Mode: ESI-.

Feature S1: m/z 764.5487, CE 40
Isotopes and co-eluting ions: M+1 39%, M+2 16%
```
(59.0140,352) C2H3O2-
(78.9593,180) O3P-
(129.9069,101)
(209.1580,76)
(227.2021,1000) C14H27O2-
(255.2337,833) C16H31O2-
(274.8816,161)
(303.2351,105)
(416.7376,85)
(690.5111,575) C37H73NO8P- (C3H6O2 lost)
```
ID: Head-group and chain ions give phosphatidylcholine: PC 14:0_16:0, C38H76NO8P, [M+CH3COO]-. It comes off at 991 s.

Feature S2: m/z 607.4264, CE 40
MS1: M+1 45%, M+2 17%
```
(59.0140,1000) C2H3O2-
(303.1821,225) C15H27O6-
(321.1929,54) C15H29O7-
(547.4048,521) C30H59O6S- (C2H4O2 lost)
```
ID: Formula only (level 4): ion C32H63O8S-; adduct uncertain. It comes off at 991 s.

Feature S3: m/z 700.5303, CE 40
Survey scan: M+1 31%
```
(78.9590,259) O3P-
(255.2332,817) C16H31O2-
(281.2495,1000) C18H33O2-
(282.2515,209)
(302.3005,204)
(424.1110,81)
(436.2740,77)
```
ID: Ion C39H75NO7P-, likely [M-H]- of C39H76NO7P; structure open. Class: Glycerophospholipids. Confidence 0.99. It comes off at 991 s.

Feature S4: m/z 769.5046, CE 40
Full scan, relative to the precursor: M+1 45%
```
(78.9591,326) O3P-
(152.9962,251) C3H6O5P-
(255.2337,774) C16H31O2-
(302.2874,654)
(303.2343,1000) C20H31O2-
(305.2485,251)
(461.7086,168)
(497.3736,166)
(613.2114,156)
(769.5079,758) C42H74O10P- precursor
```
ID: Head-group and chain ions give phosphatidylglycerol (or its isomer BMP): PG 16:0_20:4, C42H75O10P, [M-H]-. It comes off at 992 s.

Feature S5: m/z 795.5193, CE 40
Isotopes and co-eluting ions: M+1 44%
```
(78.9594,782) O3P-
(82.9581,405)
(142.0547,469)
(152.9966,504) C3H6O5P-
(233.9880,391)
(281.2494,1000) C18H33O2-
(302.3033,556)
(303.2337,805) C20H31O2-
(745.5626,506)
(795.5281,719) C44H76O10P- precursor
```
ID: [M-H]- of PG 18:1_20:4, C44H77O10P (rule-based lipid annotation). It comes off at 993 s.

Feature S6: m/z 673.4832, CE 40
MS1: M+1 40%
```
(78.9592,583) O3P-
(152.9962,410) C3H6O5P-
(175.1878,131)
(255.2339,1000) C16H31O2-
(281.2487,432) C18H33O2-
(391.2251,290)
(409.2357,181)
(415.8135,152)
(417.2422,187) C21H38O6P-
(673.4865,288) C37H70O8P- precursor
```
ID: Lipid: PA 16:0_18:1 (C37H71O8P, [M-H]-). It comes off at 994 s.

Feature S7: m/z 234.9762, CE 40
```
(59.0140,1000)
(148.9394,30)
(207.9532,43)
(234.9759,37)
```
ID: No confident match or formula. It comes off at 995 s.

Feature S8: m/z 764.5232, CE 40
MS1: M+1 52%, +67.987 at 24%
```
(59.0141,109) C2H3O2-
(78.9592,146) O3P-
(140.0125,69) C2H7NO4P-
(227.2014,177) C14H27O2-
(255.2339,187) C16H31O2-
(281.2495,486) C18H33O2-
(303.2331,1000) C20H31O2-
(478.2955,87) C23H45NO7P-
(690.5073,109)
(764.5276,239) C43H75NO8P- precursor
```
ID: Fragments are those of a phosphatidylethanolamine. Mass fits PE 18:1_20:4, C43H76NO8P, as [M-H]-. It comes off at 997 s.

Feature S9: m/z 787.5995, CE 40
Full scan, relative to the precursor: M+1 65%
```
(78.9592,1000) O3P-
(104.9430,54)
(130.8637,62)
(158.9079,68)
(168.0432,149) C4H11NO4P-
(281.8174,69)
(307.2948,69)
(537.6259,61)
(650.7321,67)
(713.5591,442)
```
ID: [M+CH3COO]- of SM 36:2;O2, C41H81N2O6P. Confidence 0.97. It comes off at 998 s.

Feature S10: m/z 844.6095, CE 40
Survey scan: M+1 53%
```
(59.0139,167) C2H3O2-
(78.9592,115) O3P-
(255.2339,122) C16H31O2-
(279.2332,63) C18H31O2-
(281.2491,1000) C18H33O2-
(283.2651,31)
(307.2651,79) C20H35O2-
(506.3213,33)
(770.5729,447) C43H81NO8P- (C3H6O2 lost)
```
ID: Level 3: PC 18:1_18:1 | C44H84NO8P | [M+CH3COO]-. It comes off at 999 s.

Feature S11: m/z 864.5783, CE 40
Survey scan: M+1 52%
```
(78.9592,261) O3P-
(168.0438,85) C4H11NO4P-
(255.2338,1000) C16H31O2-
(283.2429,235)
(302.2828,106)
(327.2333,911) C22H31O2-
(480.3091,165) C27H44O7-•
(638.3771,73)
(790.3992,89)
(790.5425,870) C45H77NO8P- (C3H6O2 lost)
```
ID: PC 16:0_22:6, C46H80NO8P, [M+CH3COO]-; phosphatidylcholine by its class-specific fragments. It comes off at 1007 s.

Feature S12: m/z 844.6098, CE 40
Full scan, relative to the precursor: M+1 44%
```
(59.0140,250) C2H3O2-
(78.9592,192) O3P-
(166.9121,92)
(255.2330,252) C16H31O2-
(279.2339,321) C18H31O2-
(281.2488,1000) C18H33O2-
(302.2978,353)
(307.2652,175) C20H35O2-
(637.6045,89)
(770.5694,831)
```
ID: Head-group and chain ions give phosphatidylcholine: PC 18:1_18:1, C44H84NO8P, [M+CH3COO]-. It comes off at 1009 s.

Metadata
Species: Mus musculus
Acquired on: Thermo Q Exactive HF hybrid Orbitrap
Preparation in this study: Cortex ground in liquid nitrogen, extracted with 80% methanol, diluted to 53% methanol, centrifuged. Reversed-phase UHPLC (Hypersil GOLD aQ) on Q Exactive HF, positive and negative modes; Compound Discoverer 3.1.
Strain: FVB129 (wild-type control for FMR1)
Material: anterior cingulate cortex
Genotype: wild type
Run details: treatment: WT; sample source: Anterior Cingulate Cortex
Title: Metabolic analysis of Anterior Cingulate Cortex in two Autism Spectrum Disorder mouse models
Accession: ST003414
